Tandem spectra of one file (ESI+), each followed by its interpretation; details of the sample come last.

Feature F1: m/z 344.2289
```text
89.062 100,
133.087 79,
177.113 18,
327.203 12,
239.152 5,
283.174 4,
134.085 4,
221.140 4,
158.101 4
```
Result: [M+NH4]+ of C14H30O8: heptaethylene glycol, OCCOCCOCCOCCOCCOCCOCCO. Likely class: Organooxygen compounds. Eluted at 159 s.
Peak assignments: 89.062 C4H9O2+ (piece *CCOCCO); 133.087 C6H13O3+ (piece *CCOCCOCCO); 177.113 C8H17O4+ (piece *CCOCCOCCOCCO); 239.152 C10H23O6+ (piece *OCCOCCOCCOCCOCCO); 327.203 C14H31O8+ (NH3 lost)
Possible structures for C14H30O8 [M+NH4]+ (probability): heptaethylene glycol, OCCOCCOCCOCCOCCOCCOCCO, p=96%; something else, p=4%

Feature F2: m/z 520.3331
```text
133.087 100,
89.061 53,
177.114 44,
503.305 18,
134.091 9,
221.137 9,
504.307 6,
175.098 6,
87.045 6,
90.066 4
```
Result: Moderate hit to undecaethylene glycol, OCCOCCOCCOCCOCCOCCOCCOCCOCCOCCOCCO; C22H46O12 as [M+NH4]+. The formula is firmer than the structure. (Organic oxygen compounds > Organooxygen compounds). Eluted at 194 s.
Peak assignments: 87.045 C4H7O2+; 89.061 C4H9O2+; 133.087 C6H13O3+; 175.098 C8H15O4+; 177.114 C8H17O4+

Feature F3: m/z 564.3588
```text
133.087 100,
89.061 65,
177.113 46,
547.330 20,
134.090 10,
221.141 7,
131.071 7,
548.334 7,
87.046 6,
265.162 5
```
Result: [M+NH4]+ of dodecaethylene glycol (C24H50O13); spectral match. OCCOCCOCCOCCOCCOCCOCCOCCOCCOCCOCCOCCO. Eluted at 201 s.
Peak assignments: 87.046 C4H7O2+; 89.061 C4H9O2+ (piece *CCOCCO); 131.071 C6H11O3+; 133.087 C6H13O3+ (piece *CCOCCOCCO); 177.113 C8H17O4+ (piece *CCOCCOCCOCCO); 221.141 C10H21O5+ (piece *CCOCCOCCOCCOCCO); 265.162 C19H21O+

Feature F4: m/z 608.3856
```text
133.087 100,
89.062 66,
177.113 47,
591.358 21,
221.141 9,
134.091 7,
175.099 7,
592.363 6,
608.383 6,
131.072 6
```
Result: C26H54O14, [M+NH4]+: HO-PEG13-OH or an isomer (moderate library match). OCCOCCOCCOCCOCCOCCOCCOCCOCCOCCOCCOCCOCCO. Eluted at 206 s.
Peak assignments: 89.062 C4H9O2+; 133.087 C6H13O3+; 177.113 C8H17O4+; 221.141 C10H21O5+

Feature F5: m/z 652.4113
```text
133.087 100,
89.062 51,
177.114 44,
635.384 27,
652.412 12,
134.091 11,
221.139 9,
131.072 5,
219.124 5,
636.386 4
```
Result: Formula C28H58O15, ion [M+NH4]+. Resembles HO-PEG14-OH (C(CO)OCCOCCOCCOCCOCCOCCOCCOCCOCCOCCOCCOCCOCCO) but not peak for peak; possibly an isomer. Eluted at 211 s.
Peak assignments: 89.062 C4H9O2+; 131.072 C6H11O3+; 133.087 C6H13O3+; 177.114 C8H17O4+; 221.139 C10H21O5+; 652.412 precursor

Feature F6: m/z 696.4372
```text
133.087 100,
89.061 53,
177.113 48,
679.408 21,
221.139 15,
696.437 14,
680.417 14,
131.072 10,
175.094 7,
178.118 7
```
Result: The ion is C30H66NO16+. Eluted at 215 s.
Peak assignments: 89.061 C4H9O2+; 131.072 C6H11O3+; 133.087 C6H13O3+; 177.113 C8H17O4+; 221.139 C10H21O5+; 696.437 precursor

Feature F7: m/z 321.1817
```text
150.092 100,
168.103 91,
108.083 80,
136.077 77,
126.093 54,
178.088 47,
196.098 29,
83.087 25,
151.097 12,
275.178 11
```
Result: Likely formula C17H24N2O4 ([M+H]+, ion C17H25N2O4+). Eluted at 238 s.
Peak assignments: 83.087 C6H11+; 108.083 C7H10N+; 126.093 C7H12NO+ (C10H13NO3 lost); 136.077 C8H10NO+ (C9H15NO3 lost); 150.092 C9H12NO+ (C8H13NO3 lost); 168.103 C9H14NO2+ (C8H11NO2 lost); 178.088 C10H12NO2+ (C7H13NO2 lost); 196.098 C10H14NO3+ (C7H11NO lost); 275.178 C16H23N2O2+ (CH2O2 lost)

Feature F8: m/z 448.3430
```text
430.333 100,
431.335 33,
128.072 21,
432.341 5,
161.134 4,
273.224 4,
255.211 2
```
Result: The ion is C27H46NO4+. Eluted at 256 s.
Peak assignments: 128.072 C6H10NO2+; 430.333 C27H44NO3+ (H2O lost)

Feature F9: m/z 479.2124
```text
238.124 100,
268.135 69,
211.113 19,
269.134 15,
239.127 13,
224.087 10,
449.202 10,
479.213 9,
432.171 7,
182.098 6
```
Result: Likely formula C28H31ClN2O3 ([M+H]+, ion C28H32ClN2O3+). Likely class: Benzene and substituted derivatives. Eluted at 265 s.
Peak assignments: 182.098 C13H12N+; 211.113 C15H15O+; 224.087 C12H15ClNO+; 268.135 C17H18NO2+; 269.134 C21H17+; 449.202 C27H30ClN2O2+ (CH2O lost); 479.213 precursor

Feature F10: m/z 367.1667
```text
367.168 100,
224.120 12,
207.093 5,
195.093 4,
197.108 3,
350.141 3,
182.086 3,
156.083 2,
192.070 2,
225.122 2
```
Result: [M+H]+ of C22H18N6. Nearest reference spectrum Rilpivirine, Cc1cc(C=CC#N)cc(C)c1Nc1ccnc(Nc2ccc(C#N)cc2)n1; the fit is partial, so an isomer is as likely. Belongs to Benzene and substituted derivatives. Eluted at 266 s.
Peak assignments: 156.083 C11H10N+; 182.086 C12H10N2+•; 192.070 C13H8N2+•; 195.093 C13H11N2+ (C9H8N4 lost); 197.108 C13H13N2+ (C9H6N4 lost); 207.093 C14H11N2+ (C8H8N4 lost); 224.120 C14H14N3+ (C8H5N3 lost); 350.141 C22H16N5+ (NH3 lost); 367.168 precursor

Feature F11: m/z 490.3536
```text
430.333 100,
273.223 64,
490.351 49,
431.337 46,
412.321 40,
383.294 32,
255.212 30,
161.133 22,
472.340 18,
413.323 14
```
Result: Likely formula C29H47NO5 ([M+H]+, ion C29H48NO5+). Likely class: Steroids and steroid derivatives. Eluted at 283 s.
Peak assignments: 161.133 C12H17+; 255.212 C19H27+; 273.223 C19H29O+; 430.333 C27H44NO3+ (C2H4O2 lost); 490.351 precursor
Possible structures for C29H47NO5 [M+H]+ (probability): CC(=O)OC1CC(CO)CNC12OC1CC3C4CCC5CC(O)CCC5(C)C4CCC3(C)C1C2C (in silico), p=15%; CC(=O)OC1CCC2(C)C(CCC3C2CCC2(C)C3CC3OC4(NCC(CO)CC4O)C(C)C32)C1 (in silico), p=3%; something else, p=82%

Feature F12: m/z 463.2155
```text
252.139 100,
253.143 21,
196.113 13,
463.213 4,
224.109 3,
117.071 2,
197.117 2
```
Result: [M+H]+ of C28H31ClN2O2: desmethyl loperamide, CNC(=O)C(CCN1CCC(O)(c2ccc(Cl)cc2)CC1)(c1ccccc1)c1ccccc1. Likely class: Benzene and substituted derivatives. Eluted at 288 s.
Peak assignments: 196.113 C14H14N+; 252.139 C17H18NO+ (piece *CCC(C(=O)NC)(c1ccccc1)c1ccccc1); 463.213 precursor
Possible structures for C28H31ClN2O2 [M+H]+ (probability): desmethyl loperamide, CNC(=O)C(CCN1CCC(O)(c2ccc(Cl)cc2)CC1)(c1ccccc1)c1ccccc1, p=99%; something else, p=1%

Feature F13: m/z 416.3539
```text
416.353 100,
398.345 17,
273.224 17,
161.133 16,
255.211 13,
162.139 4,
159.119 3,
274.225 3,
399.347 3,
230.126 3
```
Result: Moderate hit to Tomatidine, C1(C)C2C(CC3C4CCC5CC(O)CCC5(C)C4CCC32C)OC12CCC(C)CN2; C27H45NO2 as [M+H]+. The formula is firmer than the structure. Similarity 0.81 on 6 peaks. Eluted at 303 s.
Peak assignments: 159.119 C12H15+; 161.133 C12H17+; 255.211 C19H27+ (C8H19NO2 lost); 273.224 C19H29O+ (C8H17NO lost); 398.345 C27H44NO+ (H2O lost); 416.353 precursor

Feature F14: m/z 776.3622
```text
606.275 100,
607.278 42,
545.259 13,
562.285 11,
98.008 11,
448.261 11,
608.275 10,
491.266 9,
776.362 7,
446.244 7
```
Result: [M+H]+ of C40H53N7O5S2: Cobicistat, CC(C)c1nc(CN(C)C(=O)NC(CCN2CCOCC2)C(=O)NC(CCC(Cc2ccccc2)NC(=O)OCc2cncs2)Cc2ccccc2)cs1. Likely class: Carboxylic acids and derivatives. Eluted at 316 s.
Possible structures for C40H53N7O5S2 [M+H]+ (probability): Cobicistat, CC(C)c1nc(CN(C)C(=O)NC(CCN2CCOCC2)C(=O)NC(CCC(Cc2ccccc2)NC(=O)OCc2cncs2)Cc2ccccc2)cs1, p=93%; something else, p=7%

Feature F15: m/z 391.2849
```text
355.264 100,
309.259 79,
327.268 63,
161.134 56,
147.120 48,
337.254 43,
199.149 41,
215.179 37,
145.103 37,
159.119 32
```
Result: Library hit: 12-Ketolithocholic acid; C24H38O4; [M+H]+; CC(CCC(=O)O)C1CCC2C3CCC4CC(O)CCC4(C)C3CC(=O)C12C. Eluted at 329 s.
Peak assignments: 145.103 C11H13+; 159.119 C12H15+; 161.134 C12H17+; 199.149 C15H19+ (C9H20O4 lost); 309.259 C23H33+ (CH6O4 lost); 337.254 C24H33O+ (3 H2O lost); 355.264 C24H35O2+ (2 H2O lost)

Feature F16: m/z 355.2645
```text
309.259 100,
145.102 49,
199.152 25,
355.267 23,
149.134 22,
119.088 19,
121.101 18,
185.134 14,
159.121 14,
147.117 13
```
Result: The ion is C24H35O2+. Likely class: Steroids and steroid derivatives. May be an in-source fragment. Eluted at 339 s.
Peak assignments: 145.102 C11H13+; 147.117 C11H15+; 149.134 C11H17+; 185.134 C14H17+ (C10H18O2 lost); 309.259 C23H33+ (CH2O2 lost); 355.267 precursor

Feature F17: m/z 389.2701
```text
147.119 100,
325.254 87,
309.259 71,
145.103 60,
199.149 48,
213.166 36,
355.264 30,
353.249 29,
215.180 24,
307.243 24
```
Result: The ion is C24H37O4+. Eluted at 344 s.
Peak assignments: 145.103 C11H13+; 147.119 C11H15+; 199.149 C15H19+ (C9H18O4 lost); 213.166 C16H21+ (C8H16O4 lost); 215.180 C16H23+ (C8H14O4 lost); 307.243 C23H31+ (CH6O4 lost); 309.259 C23H33+ (CH4O4 lost); 325.254 C23H33O+ (CH2O2 + H2O lost); 353.249 C24H33O2+ (2 H2O lost)

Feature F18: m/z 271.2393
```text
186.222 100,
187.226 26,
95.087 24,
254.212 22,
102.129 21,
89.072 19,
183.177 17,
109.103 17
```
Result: Level 4: C15H30N2O2 | [M+H]+. Eluted at 358 s.
Peak assignments: 89.072 C3H9N2O+ (C12H22O lost); 95.087 C7H11+ (C8H20N2O2 lost); 102.129 C6H16N+ (C9H15NO2 lost); 183.177 C12H23O+ (C3H8N2O lost); 186.222 C12H28N+ (C3H3NO2 lost); 254.212 C15H28NO2+ (NH3 lost)

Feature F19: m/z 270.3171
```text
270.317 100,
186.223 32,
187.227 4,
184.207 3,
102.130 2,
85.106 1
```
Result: The ion is C18H40N+. Likely class: Organonitrogen compounds. Eluted at 360 s.
Peak assignments: 184.207 C12H26N+ (C6H14 lost); 186.223 C12H28N+ (C6H12 lost); 270.317 precursor

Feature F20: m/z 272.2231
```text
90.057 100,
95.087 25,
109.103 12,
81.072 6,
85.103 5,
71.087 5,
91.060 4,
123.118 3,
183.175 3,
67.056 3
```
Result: C15H29NO3, [M+H]+, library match (level 2). SMILES C(CCCCCCCCCC)C(=O)NC(C)C(=O)O Could also be N-Dodecanoyl-N-methylglycine. Eluted at 375 s.
Peak assignments: 81.072 C6H9+ (C9H21NO3 lost); 85.103 C6H13+ (C9H17NO3 lost); 90.057 C3H8NO2+ (C12H22O lost); 95.087 C7H11+ (C8H19NO3 lost); 109.103 C8H13+ (C7H17NO3 lost); 123.118 C9H15+ (C6H15NO3 lost); 183.175 C12H23O+ (C3H7NO2 lost)

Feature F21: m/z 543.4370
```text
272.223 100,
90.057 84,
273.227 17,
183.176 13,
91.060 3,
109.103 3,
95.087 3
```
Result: The ion is C30H59N2O6+. Likely class: Carboxylic acids and derivatives. Eluted at 375 s.
Peak assignments: 90.057 C3H8NO2+; 183.176 C12H23O+; 272.223 C15H30NO3+

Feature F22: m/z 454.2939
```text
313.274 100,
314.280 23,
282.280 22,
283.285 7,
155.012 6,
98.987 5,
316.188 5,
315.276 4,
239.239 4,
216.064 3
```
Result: lysophosphatidylethanolamine; LPE 16:0; C21H44NO7P; [M+H]+. The spectrum gives chain length, not branching or attachment site. Eluted at 386 s.
Peak assignments: 155.012 C3H8O5P+; 282.280 C18H36NO+ (C3H9O6P lost); 313.274 C19H37O3+ (C2H8NO4P lost)

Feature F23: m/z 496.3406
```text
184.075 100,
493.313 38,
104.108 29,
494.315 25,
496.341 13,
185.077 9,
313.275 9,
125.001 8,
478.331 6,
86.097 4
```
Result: [M+H]+ of LPC 16:0, C24H50NO7P (rule-based lipid annotation). Eluted at 392 s.
Peak assignments: 104.108 C5H14NO+; 125.001 C2H6O4P+; 184.075 C5H15NO4P+; 313.275 C19H37O3+ (C5H14NO4P lost); 478.331 C24H49NO6P+ (H2O lost); 496.341 precursor

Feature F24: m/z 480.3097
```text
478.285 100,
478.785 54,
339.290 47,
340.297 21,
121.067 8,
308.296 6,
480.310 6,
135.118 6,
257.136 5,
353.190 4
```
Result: LPE 18:1, C23H46NO7P, [M+H]+; lysophosphatidylethanolamine by its class-specific fragments. Eluted at 393 s.
Peak assignments: 135.118 C10H15+; 308.296 C20H38NO+ (C3H9O6P lost); 339.290 C21H39O3+ (C2H8NO4P lost); 480.310 precursor

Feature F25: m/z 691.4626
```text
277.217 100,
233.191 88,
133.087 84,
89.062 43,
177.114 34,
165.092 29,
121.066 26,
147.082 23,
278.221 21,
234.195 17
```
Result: Likely formula C36H66O12 ([M+H]+, ion C36H67O12+). Eluted at 397 s.
Peak assignments: 89.062 C4H9O2+; 121.066 C8H9O+; 133.087 C6H13O3+; 147.082 C10H11O+; 165.092 C10H13O2+; 177.114 C8H17O4+; 233.191 C16H25O+; 277.217 C18H29O2+
Possible structures for C36H66O12 [M+H]+ (probability): Octoxynol-11, CC(C)(C)CC(C)(C)c1ccc(OCCOCCOCCOCCOCCOCCOCCOCCOCCOCCOCCO)cc1, p=30%; CCCCCCCCc1ccc(OCCOCCOCCOCCOCCOCCOCCOCCOCCOCCOCCO)cc1, p=16%; something else, p=54%

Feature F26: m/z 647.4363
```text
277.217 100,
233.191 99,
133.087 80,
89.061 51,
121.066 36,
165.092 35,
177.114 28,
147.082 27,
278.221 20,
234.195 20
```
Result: Likely formula C34H62O11 ([M+H]+, ion C34H63O11+). Eluted at 399 s.
Peak assignments: 89.061 C4H9O2+; 121.066 C8H9O+; 133.087 C6H13O3+; 147.082 C10H11O+; 165.092 C10H13O2+; 177.114 C8H17O4+; 233.191 C16H25O+; 277.217 C18H29O2+
Possible structures for C34H62O11 [M+H]+ (probability): Oxtoxynol-10, CC(C)(C)CC(C)(C)c1ccc(OCCOCCOCCOCCOCCOCCOCCOCCOCCOCCO)cc1, p=45%; CCCCCCCCc1ccc(OCCOCCOCCOCCOCCOCCOCCOCCOCCOCCO)cc1, p=10%; CC(C)(C)CC(C)(C)c1ccccc1OCCOCCOCCOCCOCCOCCOCCOCCOCCOCCO, p=4%; something else, p=41%

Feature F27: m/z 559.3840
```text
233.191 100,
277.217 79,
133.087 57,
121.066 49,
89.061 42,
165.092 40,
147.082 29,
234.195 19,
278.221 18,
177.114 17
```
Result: Likely formula C30H54O9 ([M+H]+, ion C30H55O9+). Eluted at 399 s.
Peak assignments: 89.061 C4H9O2+; 121.066 C8H9O+; 133.087 C6H13O3+; 147.082 C10H11O+; 165.092 C10H13O2+; 177.114 C8H17O4+; 233.191 C16H25O+; 277.217 C18H29O2+
Possible structures for C30H54O9 [M+H]+ (probability): Anapoe-X-114, CC(C)(C)CC(C)(C)c1ccc(OCCOCCOCCOCCOCCOCCOCCOCCO)cc1, p=38%; CCCCCCCCc1ccc(OCCOCCOCCOCCOCCOCCOCCOCCO)cc1, p=15%; something else, p=47%

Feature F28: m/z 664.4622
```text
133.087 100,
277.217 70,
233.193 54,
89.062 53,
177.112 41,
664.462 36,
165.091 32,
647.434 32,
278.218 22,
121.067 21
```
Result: The ion is C34H66NO11+. Eluted at 409 s.
Peak assignments: 89.062 C4H9O2+; 133.087 C6H13O3+; 165.091 C10H13O2+; 233.193 C16H25O+; 277.217 C18H29O2+; 664.462 precursor

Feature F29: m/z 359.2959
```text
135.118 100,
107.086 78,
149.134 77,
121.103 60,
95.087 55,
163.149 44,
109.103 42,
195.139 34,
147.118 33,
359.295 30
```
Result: The ion is C24H39O2+. Eluted at 411 s.
Peak assignments: 95.087 C7H11+; 107.086 C8H11+; 109.103 C8H13+; 121.103 C9H13+; 135.118 C10H15+; 147.118 C11H15+; 149.134 C11H17+; 163.149 C12H19+ (C12H20O2 lost); 195.139 C12H19O2+ (C12H20 lost); 359.295 precursor

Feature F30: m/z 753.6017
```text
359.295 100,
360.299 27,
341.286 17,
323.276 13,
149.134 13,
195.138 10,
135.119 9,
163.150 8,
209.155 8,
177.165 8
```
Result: The ion is C48H81O6+. Eluted at 413 s.
Peak assignments: 135.119 C10H15+; 149.134 C11H17+; 163.150 C12H19+; 177.165 C13H21+; 195.138 C12H19O2+; 209.155 C13H21O2+; 323.276 C24H35+; 341.286 C24H37O+; 359.295 C24H39O2+

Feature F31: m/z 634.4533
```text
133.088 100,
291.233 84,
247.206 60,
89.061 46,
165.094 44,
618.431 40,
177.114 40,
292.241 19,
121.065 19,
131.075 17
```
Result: The ion is C33H64NO10+. Likely class: Phenol ethers. Eluted at 416 s.
Peak assignments: 89.061 C4H9O2+; 121.065 C8H9O+; 133.088 C6H13O3+; 177.114 C8H17O4+; 291.233 C19H31O2+; 292.241 C19H32O2+•; 618.431 C32H60NO10+ (CH4 lost)

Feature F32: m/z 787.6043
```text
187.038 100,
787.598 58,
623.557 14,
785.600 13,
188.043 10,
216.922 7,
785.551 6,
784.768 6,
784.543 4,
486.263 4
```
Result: Unassigned. Eluted at 632 s.

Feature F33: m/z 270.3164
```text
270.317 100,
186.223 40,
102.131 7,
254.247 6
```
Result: The ion is C18H40N+. Eluted at 638 s.
Peak assignments: 186.223 C12H28N+ (C6H12 lost); 270.317 precursor

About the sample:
Source: Homo sapiens
MS platform: maXis
Study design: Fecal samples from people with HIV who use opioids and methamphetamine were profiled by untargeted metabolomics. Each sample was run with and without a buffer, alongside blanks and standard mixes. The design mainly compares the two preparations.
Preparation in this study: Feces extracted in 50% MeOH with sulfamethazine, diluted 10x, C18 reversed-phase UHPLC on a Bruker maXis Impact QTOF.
Sample metadata: material: feces; extract: 50% methanol; method: C18 RP-UHPLC, Bruker maXis Impact; clinical group: HIV infection with opioid and methamphetamine addiction; treatment: with buffer
Project: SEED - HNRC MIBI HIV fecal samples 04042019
Tags: CMI, SEED, HIV, fecal, Human
MassIVE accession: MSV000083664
